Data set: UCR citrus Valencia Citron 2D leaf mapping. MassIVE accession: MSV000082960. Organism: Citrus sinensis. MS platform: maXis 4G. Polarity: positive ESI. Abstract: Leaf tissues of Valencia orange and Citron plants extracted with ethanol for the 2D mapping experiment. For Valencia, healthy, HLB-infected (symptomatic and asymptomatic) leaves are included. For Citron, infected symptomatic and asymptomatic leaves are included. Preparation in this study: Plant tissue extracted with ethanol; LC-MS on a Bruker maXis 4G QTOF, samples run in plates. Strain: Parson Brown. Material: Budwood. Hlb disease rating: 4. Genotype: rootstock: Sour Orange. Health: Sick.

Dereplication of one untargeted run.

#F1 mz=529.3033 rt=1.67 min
74.978 5, 85.024 5
105.046 5 C6H5N2+, 135.036 5
145.027 16, 149.064 6
177.054 100 C10H9O3+, 178.058 17
197.008 5 C8H5O6+, 248.126 10
264.900 5, 265.152 53
266.158 16 C11H24NO6+, 269.101 6
285.009 6, 291.000 4
371.027 8, 375.108 7
382.005 4, 424.054 6
442.016 6, 519.059 5
-> The ion is C28H41N4O6+.

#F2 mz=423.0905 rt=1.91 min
127.036 5 C4H8NaO3+, 147.043 15 C9H7O2+
177.054 42 C10H9O3+, 178.058 10
186.938 5, 199.035 10 C10H8NaO3+
243.090 6, 247.040 44
250.865 5, 251.026 6
267.050 5 C12H11O7+, 271.090 5
280.071 5, 313.203 8
340.881 5, 377.369 6
381.095 5, 382.854 4
388.744 4, 399.100 6
409.283 4, 423.091 100 C17H20NaO11+ (precursor)
-> The ion is C17H20NaO11+.
Possible structures for C17H20O11 [M+Na]+ (probability): COc1cc(C=CC(=O)OC(C(=O)O)C(O)C(OC)C(O)C(=O)O)ccc1O 0.19; other 0.81

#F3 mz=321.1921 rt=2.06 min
117.035 4 C8H5O+, 119.048 2
128.122 5, 134.034 2
145.029 19 C9H5O2+, 149.060 2
162.036 2, 177.053 63
178.053 7, 247.144 3 C14H19N2O2+ (C2H6N2O lost)
248.129 4 C14H18NO3+ (C2H7N3 lost), 265.155 4 C14H21N2O3+ (C2H4N2 lost)
281.074 2, 321.193 100 C16H25N4O3+ (precursor)
-> C16H25N4O3+; most likely C16H24N4O3 as [M+H]+. No structure assigned.
Possible structures for C16H24N4O3 [M+H]+ (probability): CN=C(N)NCCCCNC(=O)C=Cc1ccc(O)c(OC)c1 (in silico) 0.20; other 0.80

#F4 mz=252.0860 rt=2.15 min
120.081 39 C8H10N+, 121.084 5
146.060 10 C9H8NO+, 188.070 11 C11H10NO2+ (CH2O2 + H2O lost)
206.081 100 C11H12NO3+ (CH2O2 lost), 207.082 10
234.076 10 C12H12NO4+ (H2O lost), 252.087 12 C12H14NO5+ (precursor)
-> The ion is C12H14NO5+.

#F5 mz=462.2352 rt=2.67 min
136.075 77 C8H10NO+, 137.074 12
143.081 17 C6H11N2O2+, 171.116 10 C13H15+
193.096 16 C10H13N2O2+, 207.062 9 C6H11N2O6+
221.095 10, 261.166 9
292.128 18 C14H18N3O4+, 303.085 9 C16H15O6+
313.066 20, 339.050 9
343.081 21, 363.168 20
364.168 15 C21H22N3O3+ (CH10N2O3 lost), 391.196 16 C19H27N4O5+ (C3H5NO lost)
427.104 10, 434.244 22
435.246 12, 445.114 22
446.113 14, 462.235 100 C22H32N5O6+ (precursor)
-> C22H32N5O6+; most likely C22H31N5O6 as [M+H]+. No structure assigned. Likely class: Carboxylic acids and derivatives.

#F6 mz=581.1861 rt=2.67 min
85.029 25 C4H5O2+, 145.051 11
153.018 9 C7H5O4+, 161.056 10
163.077 9, 181.050 10 C9H9O4+
191.076 9, 195.026 19
229.024 8, 269.075 7
273.076 100 C15H13O5+, 274.080 10
337.107 20 C20H17O5+, 366.999 9
383.109 14 C21H19O7+, 385.118 10
401.127 12 C14H25O13+, 417.110 8
419.124 8, 435.127 12 C21H23O10+
521.968 8, 578.219 8
-> The ion is C27H33O14+. Likely class: Flavonoids.
Possible structures for C27H32O14 [M+H]+ (probability): Naringenin-7-O-rutinoside, CC1OC(OCC2OC(Oc3cc(O)c4c(c3)OC(c3ccc(O)cc3)CC4=O)C(O)C(O)C2O)C(O)C(O)C1O 0.08; CC1OC(Oc2cc(O)c3c(c2)OC(c2ccc(O)cc2)CC3=O)C(OC2OC(CO)C(O)C(O)C2O)C(O)C1O 0.07; other 0.85

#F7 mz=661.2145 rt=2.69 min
137.058 5 C8H9O2+, 145.027 26 C9H5O2+
151.078 3, 175.042 4
177.054 100 C10H9O3+, 178.058 11
179.074 6, 201.050 4
202.065 4, 231.064 8 C13H11O4+
325.105 13 C19H17O5+, 326.110 7
337.106 19 C20H17O5+, 338.112 5
341.100 4, 355.117 33 C20H19O6+
356.119 7, 373.128 50 C20H21O7+
374.130 9, 517.166 4
535.183 18 C26H31O12+, 659.232 4
-> The ion is C32H37O15+.

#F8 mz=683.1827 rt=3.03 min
127.038 6 C6H7O3+, 145.039 3
207.064 4, 325.102 3
347.040 7 C16H11O9+, 362.063 7
377.087 100 C18H17O9+, 378.087 21
379.091 5, 415.164 4
683.180 11 C30H35O18+ (precursor)
-> C30H35O18+; most likely C30H34O18 as [M+H]+. No structure assigned.

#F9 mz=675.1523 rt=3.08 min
139.038 4 C7H7O3+, 147.045 5 C9H7O2+
175.039 5 C10H7O3+, 186.924 6
207.072 7, 315.369 4
329.085 20, 330.093 6
347.071 8, 354.036 7
369.055 4, 386.060 4
430.910 4, 431.043 4
443.204 5, 463.048 6
481.090 4, 492.910 5
613.147 4 C28H30NaO14+ (CH2O3 lost), 618.105 4
655.709 4, 675.159 100 C29H32NaO17+ (precursor)
-> The ion is C29H32NaO17+.

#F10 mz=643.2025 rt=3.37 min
137.059 25 C8H9O2+, 177.056 10 C10H9O3+
201.055 20 C12H9O3+, 233.057 9
277.086 17 C18H13O3+, 278.095 11
290.056 14, 293.078 10 C18H13O4+
305.082 62 C19H13O4+, 306.078 9
307.098 9 C19H15O4+, 322.083 8
325.107 24 C19H17O5+, 326.111 12
337.106 72 C20H17O5+, 338.108 11
355.120 100, 356.123 22
357.126 13, 469.151 10
517.169 29 C26H29O11+, 641.272 8
-> The ion is C32H35O14+.

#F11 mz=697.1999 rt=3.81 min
91.036 4, 99.040 4
127.030 5, 145.047 5
201.057 3, 239.048 4
271.076 3, 333.058 5 C16H13O8+
343.051 3, 361.055 13 C17H13O9+
376.082 3, 391.103 100 C19H19O9+
392.109 24, 393.103 3
470.800 3
-> C31H37O18+; most likely C31H36O18 as [M+H]+. No structure assigned.
Possible structures for C31H36O18 [M+H]+ (probability): COc1cc(-c2oc3c(OC)c(O)c(OC)c(OC)c3c(=O)c2OC2OC(COC(=O)CC(C)(O)CC(=O)O)C(O)C(O)C2O)ccc1O 0.26; other 0.74

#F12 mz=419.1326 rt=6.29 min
165.058 5, 178.058 3
210.059 4, 259.092 3
317.084 4 C13H17O9+, 328.059 6
338.386 3, 347.077 3 C17H15O8+ (C4H8O lost)
361.097 4, 368.896 3
371.079 11 C19H15O8+ (C2H8O lost), 373.088 4 C19H17O8+ (C2H6O lost)
373.843 3, 389.087 31 C19H17O9+ (C2H6 lost)
390.089 4, 393.871 4
394.187 3, 397.854 3
403.102 3 C20H19O9+ (CH4 lost), 404.109 6
412.045 3, 419.133 100 C21H23O9+ (precursor)
-> C21H23O9+; most likely C21H22O9 as [M+H]+. No structure assigned. Likely class: Flavonoids.
Possible structures for C21H22O9 [M+H]+ (probability): Natsudaidain, COc1ccc(-c2oc3c(OC)c(OC)c(OC)c(OC)c3c(=O)c2O)cc1OC 0.11; 8-Hydroxy-3,5,7,3',4',5'-hexamethoxyflavone, COc1cc(-c2oc3c(O)c(OC)cc(OC)c3c(=O)c2OC)cc(OC)c1OC 0.07; Gardenin A, COc1cc(-c2cc(=O)c3c(O)c(OC)c(OC)c(OC)c3o2)cc(OC)c1OC 0.05; other 0.77
